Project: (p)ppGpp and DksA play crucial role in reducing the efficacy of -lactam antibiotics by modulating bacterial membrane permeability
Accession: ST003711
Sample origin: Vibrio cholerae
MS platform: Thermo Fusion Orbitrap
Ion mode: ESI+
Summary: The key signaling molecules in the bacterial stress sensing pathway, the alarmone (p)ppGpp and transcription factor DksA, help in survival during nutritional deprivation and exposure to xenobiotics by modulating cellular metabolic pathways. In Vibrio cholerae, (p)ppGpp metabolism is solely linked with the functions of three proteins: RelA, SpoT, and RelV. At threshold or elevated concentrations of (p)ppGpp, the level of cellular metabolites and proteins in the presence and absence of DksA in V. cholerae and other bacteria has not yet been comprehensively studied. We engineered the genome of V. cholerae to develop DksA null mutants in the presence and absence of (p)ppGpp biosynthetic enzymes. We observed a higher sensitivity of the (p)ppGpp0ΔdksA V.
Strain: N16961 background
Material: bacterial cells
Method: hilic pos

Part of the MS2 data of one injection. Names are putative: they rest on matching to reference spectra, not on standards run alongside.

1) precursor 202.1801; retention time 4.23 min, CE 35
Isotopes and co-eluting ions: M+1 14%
strong (>30%): 62.0604 [C2H8NO+] 102.0918 [C5H12NO+] 202.1808 [C11H24NO2+ (precursor)]
medium (5-30%): 58.0654 [C3H8N+] 84.0810 [C5H10N+] 85.0651 [C5H9O+] 102.0554 117.0674 142.1230
Assignment: Formula C11H23NO2, ion [M+H]+. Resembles 4-Hydroxy-1-(2-hydroxyethyl)-2,2,6,6-tetramethylpiperidine (CC1(C)CC(O)CC(C)(C)N1CCO) but not peak for peak; possibly an isomer.

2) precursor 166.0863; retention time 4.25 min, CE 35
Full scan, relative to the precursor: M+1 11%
strong (>30%): 120.0813 [C8H10N+]
medium (5-30%): 103.0547 [C8H7+]
weak (<5%): 79.0546 [C6H7+] 91.0544 [C7H7+] 93.0703 [C7H9+] 107.0494 [C7H7O+] 131.0494
Assignment: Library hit: Phenylalanine; C9H11NO2; [M+H]+; NC(Cc1ccccc1)C(=O)O. Isomers are not excluded. (Organic acids and derivatives / Carboxylic acids and derivatives)

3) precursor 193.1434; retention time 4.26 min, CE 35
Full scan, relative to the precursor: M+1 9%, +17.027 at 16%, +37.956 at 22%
strong (>30%): 59.0495 [C3H7O+]
weak (<5%): 60.0520 85.9311 91.0128 117.0911 143.8225 181.8681
Assignment: C9H21O4+; most likely C9H20O4 as [M+H]+. No structure assigned. Class: Organooxygen compounds.
Structure candidates for C9H20O4 [M+H]+, most likely first: 2-[2-(2-hydroxypropoxy)propoxy]propan-1-ol, CC(O)COC(C)COC(C)CO: 19% | 1-[2-(2-hydroxypropoxy)propoxy]propan-2-ol, CC(O)COCC(C)OCC(C)O: 10% | 3-[3-(3-hydroxypropoxy)propoxy]propan-1-ol, OCCCOCCCOCCCO: 7% | not listed: 64%

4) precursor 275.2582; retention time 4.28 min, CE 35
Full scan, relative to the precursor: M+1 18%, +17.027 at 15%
strong (>30%): 57.0702 [C4H9+] 59.0495 [C3H7O+] 71.0859 [C5H11+] 85.1016 [C6H13+]
medium (5-30%): 117.0914 [C6H13O2+]
weak (<5%): 55.0283 58.0494 58.0595 69.0702 [C5H9+] 97.1014 104.1277 154.8764 159.1797 267.9760 271.7732
Assignment: C16H35O3+; most likely C16H34O3 as [M+H]+. No structure assigned.
Structure candidates for C16H34O3 [M+H]+, most likely first: 1-(1-decoxypropan-2-yloxy)propan-2-ol, CCCCCCCCCCOCC(C)OCC(C)O: 11% | CC(C)CCCC(C)CCOCC(C)OCC(C)O (in silico): 8% | not listed: 81%

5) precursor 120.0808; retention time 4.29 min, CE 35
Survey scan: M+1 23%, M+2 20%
strong (>30%): 103.0547 [C8H7+] 120.0813 [C8H10N+ (precursor)]
medium (5-30%): 77.0387 [C6H5+] 91.0545 [C7H7+] 91.9738 93.0701 [C7H9+] 94.0331 95.0494
weak (<5%): 50.9818
Assignment: Ion formula C8H10N+; adduct and structure open. Possibly formed in the source.

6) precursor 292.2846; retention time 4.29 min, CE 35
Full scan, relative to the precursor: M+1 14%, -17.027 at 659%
strong (>30%): 57.0702 [C4H9+] 59.0495 [C3H7O+] 71.0859 [C5H11+] 85.1016 [C6H13+]
medium (5-30%): 117.0914 [C6H13O2+] 135.1020 [C6H15O3+]
weak (<5%): 53.0503 57.0338 99.1171 112.8964 114.8933 258.0964
Assignment: C16H38NO3+; most likely C16H34O3 as [M+NH4]+. No structure assigned.

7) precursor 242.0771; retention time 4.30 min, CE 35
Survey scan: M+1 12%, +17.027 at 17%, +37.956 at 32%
strong (>30%): 112.0510 [C4H6N3O+]
weak (<5%): 95.0244 142.1594 158.1891 159.1255 221.8286
Assignment: Ion formula C9H12N3O5+; adduct and structure open.
Structure candidates for C9H11N3O5 [M+H]+, most likely first: Nc1ccn(C2OC(CO)C(O)C2=O)c(=O)n1: 7% | Nc1ccn(C(C=O)OC(C=O)CO)c(=O)n1: 7% | not listed: 86%

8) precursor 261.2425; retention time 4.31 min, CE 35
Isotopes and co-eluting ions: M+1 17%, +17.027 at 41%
strong (>30%): 57.0703 [C4H9+] 59.0495 [C3H7O+] 71.0859 [C5H11+] 103.0758 [C5H11O2+] 112.8962
medium (5-30%): 65.9752 85.1014 [C6H13+] 103.9222 121.0863 [C5H13O3+]
weak (<5%): 66.0038
Assignment: C15H33O3+; most likely C15H32O3 as [M+H]+. No structure assigned. Class: Organooxygen compounds.
Structure candidates for C15H32O3 [M+H]+, most likely first: 1-[2-(2-methoxyethoxy)ethoxy]decane, CCCCCCCCCCOCCOCCOC: 45% | not listed: 55%

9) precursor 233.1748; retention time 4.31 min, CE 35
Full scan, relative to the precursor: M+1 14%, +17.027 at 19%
strong (>30%): 57.0339 [C3H5O+]
medium (5-30%): 59.0496 [C3H7O+] 59.0508 66.0442 90.0648 136.0855 175.9299
Assignment: Ion formula C12H25O4+; adduct and structure open.
Structure candidates, most likely first: C=CCOCC(C)OCC(C)OCC(C)O as [M+H]+: 15% | Tetrapropylene glycol, CC(O)COC(C)COC(C)COC(C)CO as [M+H-H2O]+: 5% | not listed: 80%

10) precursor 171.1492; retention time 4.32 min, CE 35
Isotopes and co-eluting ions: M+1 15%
strong (>30%): 55.0544 [C4H7+] 72.0449 [C3H6NO+] 89.0713 [C3H9N2O+] 171.1496 [C9H19N2O+ (precursor)]
medium (5-30%): 83.0857 [C6H11+] 112.8961
Assignment: C9H19N2O+; most likely C9H18N2O as [M+H]+. No structure assigned.
Structure candidates for C9H18N2O [M+H]+, most likely first: 3-Cyclohexyl-1,1-dimethylurea, CN(C)C(=O)NC1CCCCC1: 26% | not listed: 74%

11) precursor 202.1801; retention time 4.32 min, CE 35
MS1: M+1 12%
strong (>30%): 62.0604 [C2H8NO+] 102.0918 [C5H12NO+] 142.1230 202.1807 [C11H24NO2+ (precursor)]
medium (5-30%): 56.9513 58.0654 [C3H8N+] 84.0810 [C5H10N+] 85.0650 [C5H9O+] 125.9795
Assignment: Level 3: C11H23NO2 | [M+H]+ | 4-Hydroxy-1-(2-hydroxyethyl)-2,2,6,6-tetramethylpiperidine or isomer | CC1(C)CC(O)CC(C)(C)N1CCO

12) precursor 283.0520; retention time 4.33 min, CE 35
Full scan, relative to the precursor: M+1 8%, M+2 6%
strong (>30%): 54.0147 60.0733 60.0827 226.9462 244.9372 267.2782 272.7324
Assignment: No confident match or formula.

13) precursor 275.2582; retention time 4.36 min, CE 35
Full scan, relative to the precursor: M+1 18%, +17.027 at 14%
strong (>30%): 59.0495 [C3H7O+] 71.0859 [C5H11+] 85.1016 [C6H13+]
medium (5-30%): 57.0702 [C4H9+] 117.0912 [C6H13O2+]
weak (<5%): 69.0700 83.0856 105.8819 119.9342 173.8875 191.8409
Assignment: C16H35O3+; most likely C16H34O3 as [M+H]+. No structure assigned.
Structure candidates for C16H34O3 [M+H]+, most likely first: 1-(1-decoxypropan-2-yloxy)propan-2-ol, CCCCCCCCCCOCC(C)OCC(C)O: 11% | CC(C)CCCC(C)CCOCC(C)OCC(C)O (in silico): 8% | not listed: 81%

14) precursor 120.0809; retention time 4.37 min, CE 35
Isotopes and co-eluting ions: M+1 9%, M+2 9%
strong (>30%): 103.0547 [C8H7+] 120.0812 [C8H10N+ (precursor)]
medium (5-30%): 77.0389 [C6H5+] 91.0546 [C7H7+] 93.0702 [C7H9+] 95.0496 105.0451
weak (<5%): 101.9334 102.0465 104.0437 104.8874 118.0656
Assignment: Ion formula C8H10N+; adduct and structure open. Possibly formed in the source.

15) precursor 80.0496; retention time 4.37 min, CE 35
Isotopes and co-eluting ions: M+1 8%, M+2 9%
strong (>30%): 80.0499 [C5H6N+ (precursor)]
medium (5-30%): 53.0389 [C4H5+]
weak (<5%): 50.8946 59.8948 77.0410
Assignment: Ion formula C5H6N+; adduct and structure open.

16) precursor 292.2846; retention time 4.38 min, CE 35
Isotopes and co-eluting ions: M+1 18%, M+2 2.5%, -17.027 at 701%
strong (>30%): 57.0702 [C4H9+] 59.0495 [C3H7O+] 71.0859 [C5H11+] 85.1016 [C6H13+]
medium (5-30%): 117.0913 [C6H13O2+] 135.1019 [C6H15O3+]
weak (<5%): 82.8905 83.0859 112.8960 118.9581 153.0912 204.8825 272.0998
Assignment: C16H38NO3+; most likely C16H34O3 as [M+NH4]+. No structure assigned.

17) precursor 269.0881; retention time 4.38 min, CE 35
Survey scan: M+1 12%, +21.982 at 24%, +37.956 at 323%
strong (>30%): 137.0462 [C5H5N4O+]
weak (<5%): 112.8957 241.0688
Assignment: Ion formula C10H13N4O5+; adduct and structure open.
Structure candidates for C10H12N4O5 [M+H]+, most likely first: Inosine, O=c1nc[nH]c2c1ncn2C1OC(CO)C(O)C1O: 15% | Allopurinol riboside, OCC1OC(n2ncc3c(O)ncnc32)C(O)C1O: 7% | not listed: 78%

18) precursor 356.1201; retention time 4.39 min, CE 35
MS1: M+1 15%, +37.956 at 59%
strong (>30%): 152.0573 [C5H6N5O+] 178.0728 [C7H8N5O+] 224.0785 [C8H10N5O3+]
medium (5-30%): 112.8961 188.0572 [C8H6N5O+] 206.0679 [C8H8N5O2+]
weak (<5%): 57.0335 58.0099 69.9616 69.9969 122.9240 142.9214 149.9617 149.9797 149.9972 179.9159
Assignment: C13H18N5O7+; most likely C13H17N5O7 as [M+H]+. No structure assigned. Class: Purine nucleosides.
Structure candidates for C13H17N5O7 [M+H]+, most likely first: CC(Nc1nc(O)c2ncn(C3OC(CO)C(O)C3O)c2n1)C(=O)O: 24% | O=C(O)CCNc1nc2c(ncn2C2OC(CO)C(O)C2O)c(=O)[nH]1: 4% | CC(=O)C(O)Nc1nc2c(ncn2C2OC(CO)C(O)C2O)c(=O)[nH]1 (in silico): 4% | not listed: 68%

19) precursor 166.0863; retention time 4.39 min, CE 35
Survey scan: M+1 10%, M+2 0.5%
strong (>30%): 120.0814 [C8H10N+]
medium (5-30%): 103.0547 [C8H7+]
weak (<5%): 79.0546 [C6H7+] 91.0546 [C7H7+] 93.0703 [C7H9+] 95.0495 [C6H7O+] 131.0496
Assignment: Phenylalanine, C9H11NO2, [M+H]+, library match (level 2). SMILES C(=O)(O)C(N)Cc1ccccc1 Stereochemistry is not determined.

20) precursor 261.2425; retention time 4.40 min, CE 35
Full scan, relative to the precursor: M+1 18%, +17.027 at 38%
strong (>30%): 57.0702 [C4H9+] 59.0495 [C3H7O+] 112.8962
medium (5-30%): 71.0860 [C5H11+] 85.1016 [C6H13+] 103.0758 [C5H11O2+] 259.2129
weak (<5%): 57.0387 132.9937 147.9607 155.9757 161.0479 161.9186
Assignment: C15H33O3+; most likely C15H32O3 as [M+H]+. No structure assigned. Class: Organooxygen compounds.
Structure candidates for C15H32O3 [M+H]+, most likely first: 1-[2-(2-methoxyethoxy)ethoxy]decane, CCCCCCCCCCOCCOCCOC: 45% | not listed: 55%

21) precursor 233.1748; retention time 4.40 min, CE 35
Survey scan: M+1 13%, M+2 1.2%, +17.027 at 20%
strong (>30%): 57.0338 [C3H5O+] 59.0495 [C3H7O+]
medium (5-30%): 69.9837 78.9187 81.0700 [C6H9+] 225.8403
weak (<5%): 215.2527
Assignment: Ion formula C12H25O4+; adduct and structure open.
Structure candidates, most likely first: C=CCOCC(C)OCC(C)OCC(C)O as [M+H]+: 5% | Tetrapropylene glycol, CC(O)COC(C)COC(C)COC(C)CO as [M+H-H2O]+: 5% | not listed: 90%

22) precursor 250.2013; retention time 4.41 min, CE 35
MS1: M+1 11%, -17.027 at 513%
strong (>30%): 57.0338 [C3H5O+] 59.0495 [C3H7O+]
medium (5-30%): 115.0756 [C6H11O2+] 130.8588 157.1229 [C9H17O2+]
weak (<5%): 93.9241 152.8532
Assignment: Tentative composition C12H28NO4+.

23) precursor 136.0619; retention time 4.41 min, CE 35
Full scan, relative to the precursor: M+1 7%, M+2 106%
strong (>30%): 136.0623 [C5H6N5+ (precursor)]
medium (5-30%): 92.0246 [C4H2N3+] 108.9895 119.0356 [C5H3N4+]
Assignment: Ion formula C5H6N5+; adduct and structure open.

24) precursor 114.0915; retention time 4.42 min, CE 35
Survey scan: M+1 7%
strong (>30%): 114.0918 [C6H12NO+ (precursor)]
medium (5-30%): 69.0703 [C5H9+] 79.0546 [C6H7+] 96.0811 [C6H10N+]
weak (<5%): 55.0181 [C3H3O+] 55.0544 [C4H7+] 67.0544 [C5H7+] 68.0497 [C4H6N+] 72.0810 [C4H10N+] 86.0964 [C5H12N+] 95.0494 97.0585 97.0653 [C6H9O+] 100.9988 105.0450
Assignment: Ion formula C6H12NO+; adduct and structure open.

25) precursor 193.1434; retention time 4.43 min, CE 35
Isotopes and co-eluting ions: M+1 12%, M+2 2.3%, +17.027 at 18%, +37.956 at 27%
strong (>30%): 59.0495 [C3H7O+]
weak (<5%): 73.9917 182.0317
Assignment: Ion formula C9H21O4+; adduct and structure open.

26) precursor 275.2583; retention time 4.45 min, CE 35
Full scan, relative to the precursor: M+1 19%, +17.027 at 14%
strong (>30%): 57.0703 [C4H9+] 59.0495 [C3H7O+] 71.0859 [C5H11+] 85.1016 [C6H13+]
medium (5-30%): 69.0702 [C5H9+]
weak (<5%): 89.9921 117.0912 [C6H13O2+] 157.8120
Assignment: C16H35O3+; most likely C16H34O3 as [M+H]+. No structure assigned.
Structure candidates for C16H34O3 [M+H]+, most likely first: 1-(1-decoxypropan-2-yloxy)propan-2-ol, CCCCCCCCCCOCC(C)OCC(C)O: 11% | CC(C)CCCC(C)CCOCC(C)OCC(C)O (in silico): 8% | not listed: 81%

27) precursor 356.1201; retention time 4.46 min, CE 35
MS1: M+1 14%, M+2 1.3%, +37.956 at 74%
strong (>30%): 152.0571 [C5H6N5O+] 178.0729 [C7H8N5O+] 224.0785 [C8H10N5O3+]
medium (5-30%): 112.8959 188.0573 [C8H6N5O+] 206.0677
weak (<5%): 55.0448 129.0277 129.0341 159.8535 222.2604 282.7971 325.1736
Assignment: C13H18N5O7+; most likely C13H17N5O7 as [M+H]+. No structure assigned. Class: Purine nucleosides.
Structure candidates for C13H17N5O7 [M+H]+, most likely first: CC(Nc1nc(O)c2ncn(C3OC(CO)C(O)C3O)c2n1)C(=O)O: 24% | O=C(O)CCNc1nc2c(ncn2C2OC(CO)C(O)C2O)c(=O)[nH]1: 4% | CC(=O)C(O)Nc1nc2c(ncn2C2OC(CO)C(O)C2O)c(=O)[nH]1 (in silico): 4% | not listed: 68%

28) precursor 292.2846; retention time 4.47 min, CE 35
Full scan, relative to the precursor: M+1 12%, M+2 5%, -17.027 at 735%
strong (>30%): 57.0702 [C4H9+] 59.0495 [C3H7O+] 71.0859 [C5H11+] 85.1016 [C6H13+]
medium (5-30%): 117.0913 [C6H13O2+] 135.1019 [C6H15O3+]
weak (<5%): 57.0336 74.0276 83.0858 150.1244 180.9494 236.1119
Assignment: C16H38NO3+; most likely C16H34O3 as [M+NH4]+. No structure assigned.

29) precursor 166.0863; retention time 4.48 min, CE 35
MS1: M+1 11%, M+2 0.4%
strong (>30%): 120.0814 [C8H10N+]
medium (5-30%): 103.0547 [C8H7+]
weak (<5%): 79.0546 [C6H7+] 91.0546 [C7H7+] 93.0703 [C7H9+] 95.0495 [C6H7O+] 131.0496 166.0867 [C9H12NO2+ (precursor)]
Assignment: [M+H]+ of Phenylalanine (C9H11NO2); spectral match. NC(Cc1ccccc1)C(=O)O No standard was run, so an isomer is possible.
